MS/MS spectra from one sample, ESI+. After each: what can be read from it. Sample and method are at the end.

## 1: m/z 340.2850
Top: m/z 340.2845 [C20H38NO3+ (precursor)]
High: m/z 60.0448 [C2H6NO+] / 298.2740 [C18H36NO2+ (C2H2O lost)]
Mid: m/z 69.0702 [C5H9+] / 81.0700 [C6H9+] / 83.0856 [C6H11+] / 95.0855 [C7H11+] / 97.1012 [C7H13+] / 280.2633 [C18H34NO+ (C2H4O2 lost)]
Low: m/z 55.0547 [C4H7+] / 57.0703 [C4H9+] / 67.0545 [C5H7+] / 93.0698 [C7H9+] / 109.1012 [C8H13+] / 123.1166 [C9H15+] / 133.1011 / 142.1591 [C9H20N+] / 147.1168 [C11H15+] / 172.1337 [C9H18NO2+] / 245.2271 [C18H29+ (C2H9NO3 lost)] / 263.2367 [C18H31O+ (C2H7NO2 lost)] / 322.2747 [C20H36NO2+ (H2O lost)]
Result: C20H38NO3+; most likely C20H37NO3 as [M+H]+. No structure assigned. Confidence 0.80. RT = 7.2 min

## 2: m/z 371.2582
Top: m/z 93.0699 [C7H9+] / 371.2564 [C24H35O3+ (precursor)]
High: m/z 79.0544 [C6H7+] / 81.0700 [C6H9+] / 91.0543 [C7H7+] / 95.0855 [C7H11+] / 105.0698 [C8H9+] / 107.0855 [C8H11+] / 119.0854 [C9H11+] / 121.1012 / 131.0856 [C10H11+] / 149.0960 [C10H13O+] / 353.2472
Mid: m/z 55.0547 [C4H7+] / 67.0546 [C5H7+] / 117.0697 [C9H9+] / 133.1010 / 143.0855 [C11H11+] / 145.1014 [C11H13+] / 157.1009 [C12H13+] / 169.1010 [C13H13+] / 185.1326 [C14H17+]
Result: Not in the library, but it fragments like 9-hydroxy-1,4a-dimethyl-7-propan-2-yl-2,3,4,9,10,10a-hexahydrophenanthrene-1-carboxylic acid (CC(C)c1ccc2c(c1)C(O)CC1C(C)(C(=O)O)CCCC21C) offset by +54.0470 = +C4H6. So [M+H]+ of C24H34O3. Treat the relationship as a lead only. RT = 7.2 min

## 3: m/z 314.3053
Top: m/z 104.1070 [C5H14NO+]
Mid: m/z 69.0702 [C5H9+] / 86.0965 [C5H12N+] / 314.3057 [C19H40NO2+ (precursor)]
Result: C19H40NO2+; most likely C19H39NO2 as [M+H]+. No structure assigned. Confidence 0.99. RT = 7.3 min.
Chance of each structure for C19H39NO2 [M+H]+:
- N-[(2R)-1-hydroxy-3-methylbutan-2-yl]tetradecanamide, CCCCCCCCCCCCCC(=O)NC(CO)C(C)C: 16%
- other: 84%

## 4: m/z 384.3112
Top: m/z 69.0703 [C5H9+] / 71.0859 [C5H11+] / 81.0700 [C6H9+] / 83.0856 [C6H11+] / 95.0853 [C7H11+] / 133.1009 / 303.2324 [C20H31O2+ (C2H11NO2 lost)]
High: m/z 67.0546 [C5H7+] / 91.0542 [C7H7+] / 93.0700 [C7H9+] / 99.0806 [C6H11O+] / 105.0699 [C8H9+] / 107.0856 [C8H11+] / 109.1012 [C8H13+] / 111.0806 [C7H11O+] / 128.1433 / 145.1011 [C11H13+] / 147.1172 [C11H15+] / 151.1115 [C10H15O+] / 161.1323 [C12H17+] / 203.1276 [C10H19O4+] / 338.3422
Result: Tentative composition C22H42NO4+. Confidence 0.82. RT = 7.3 min

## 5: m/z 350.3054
Top: m/z 62.0605 [C2H8NO+]
Mid: m/z 81.0701 [C6H9+] / 95.0856 [C7H11+] / 179.1433 [C12H19O+] / 180.1464
Low: m/z 67.0547 [C5H7+] / 69.0702 [C5H9+] / 71.0858 [C5H11+] / 79.0543 [C6H7+] / 83.0856 [C6H11+] / 93.0700 [C7H9+] / 105.0701 [C8H9+] / 107.0856 [C8H11+] / 109.1014 [C8H13+] / 121.1012 / 123.0804 [C8H11O+] / 131.0855 [C10H11+] / 135.1171 [C10H15+] / 289.2519 [C20H33O+ (C2H7NO lost)] / 294.2147 / 304.2357 / 332.2618
Result: [M+H]+ of NAE 20:3, C22H39NO2 (rule-based lipid annotation). RT = 7.3 min

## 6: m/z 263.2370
Top: m/z 263.2369 [C18H31O+ (precursor)]
High: m/z 67.0546 [C5H7+] / 81.0701 [C6H9+] / 93.0699 [C7H9+] / 95.0855 [C7H11+] / 109.1012 [C8H13+] / 121.1011 / 133.1010 / 147.1168 [C11H15+] / 245.2264 [C18H29+ (H2O lost)]
Mid: m/z 57.0704 [C4H9+] / 69.0703 [C5H9+] / 79.0544 [C6H7+] / 91.0542 [C7H7+] / 105.0700 [C8H9+] / 107.0855 [C8H11+] / 119.0856 [C9H11+] / 123.1169 [C9H15+] / 135.1169 [C10H15+] / 149.1326 [C11H17+] / 161.1327 [C12H17+] / 175.1479 [C13H19+ (C5H12O lost)]
Result: Composition C18H31O+; not identified further. Confidence 1.00. RT = 7.3 min

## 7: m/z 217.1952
Top: m/z 217.1951 [C16H25+ (precursor)]
High: m/z 133.1011 / 161.1325 [C12H17+ (C4H8 lost)]
Mid: m/z 81.0700 [C6H9+] / 91.0542 [C7H7+] / 93.0698 [C7H9+] / 95.0855 [C7H11+] / 105.0698 [C8H9+] / 107.0855 [C8H11+] / 109.1011 [C8H13+] / 119.0855 [C9H11+ (C7H14 lost)] / 121.1012 / 135.1168 [C10H15+ (C6H10 lost)] / 147.1168 [C11H15+ (C5H10 lost)] / 175.1482 [C13H19+ (C3H6 lost)]
Low: m/z 55.0547 [C4H7+] / 57.0704 [C4H9+] / 67.0546 [C5H7+] / 79.0544 [C6H7+] / 123.1167 [C9H15+ (C7H10 lost)] / 149.1331 [C11H17+ (C5H8 lost)] / 189.1636 [C14H21+ (C2H4 lost)]
Result: Composition C16H25+; not identified further. Confidence 1.00. RT = 7.3 min

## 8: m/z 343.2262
Top: m/z 343.2243 [C22H31O3+ (precursor)]
Mid: m/z 67.0546 [C5H7+] / 71.0858 / 81.0700 [C6H9+] / 91.0542 [C7H7+] / 93.0699 [C7H9+] / 95.0856 [C7H11+] / 99.0804 / 105.0698 [C8H9+] / 117.0700 [C9H9+] / 129.0697 [C10H9+] / 131.0855 [C10H11+] / 143.0856 [C11H11+] / 145.1014 [C11H13+] / 151.1121 [C10H15O+] / 157.1015 [C12H13+] / 181.1010 [C14H13+] / 255.1743 [C18H23O+ (C4H8O2 lost)] / 297.1853 [C20H25O2+ (C2H6O lost)]
Low: m/z 119.0855 [C9H11+] / 159.1166 [C12H15+] / 199.1117 [C14H15O+]
Result: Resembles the [M+H-H2O]+ spectrum of FA 20:5;O (m/z 301.2162); the precursor differs by +C2H2O. Ion formula C22H31O3+. Treat the relationship as a lead only. RT = 7.3 min

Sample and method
Source given for the study: environmental samples
Acquired on: Q Exactive
Run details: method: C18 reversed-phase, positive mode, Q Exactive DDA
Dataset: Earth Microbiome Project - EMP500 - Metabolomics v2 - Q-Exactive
